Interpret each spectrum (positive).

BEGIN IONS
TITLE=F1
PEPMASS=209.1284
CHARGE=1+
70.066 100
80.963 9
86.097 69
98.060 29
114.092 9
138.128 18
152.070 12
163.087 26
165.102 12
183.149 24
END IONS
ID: Composition C11H17N2O2+; not identified further. Class: Carboxylic acids and derivatives. (p = 0.99). tR 4.9 min.
Peaks: 165.102 C9H13N2O+ | 163.087 C9H11N2O+ | 152.070 C8H10NO2+ | 138.128 C9H16N+ | 114.092 C6H12NO+ | 98.060 C5H8NO+ | 86.097 C5H12N+ | 70.066 C4H8N+

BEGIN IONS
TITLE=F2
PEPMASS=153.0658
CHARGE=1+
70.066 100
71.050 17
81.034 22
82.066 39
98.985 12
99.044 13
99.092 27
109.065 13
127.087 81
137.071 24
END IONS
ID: Composition C7H9N2O2+; not identified further. (p = 0.99). tR 5.0 min.
Peaks: 99.044 C5H7O2+ | 82.066 C5H8N+ | 81.034 C5H5O+ | 71.050 C4H7O+ | 70.066 C4H8N+

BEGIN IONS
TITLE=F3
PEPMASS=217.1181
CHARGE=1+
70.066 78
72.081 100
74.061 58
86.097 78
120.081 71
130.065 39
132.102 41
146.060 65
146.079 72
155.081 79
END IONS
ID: Composition C9H17N2O4+; not identified further. Class: Carboxylic acids and derivatives. May be an in-source fragment. (p = 0.98). tR 5.1 min.
Peaks: 155.081 C7H11N2O2+ | 146.060 C9H8NO+ | 132.102 C6H14NO2+ | 120.081 C8H10N+ | 86.097 C5H12N+ | 74.061 C3H8NO+ | 72.081 C4H10N+ | 70.066 C4H8N+

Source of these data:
Organism listed for the study: Streptomyces
MS platform: Q Exactive
Sample: medium: SY; extract: methanol; genotype: wild type
Dataset: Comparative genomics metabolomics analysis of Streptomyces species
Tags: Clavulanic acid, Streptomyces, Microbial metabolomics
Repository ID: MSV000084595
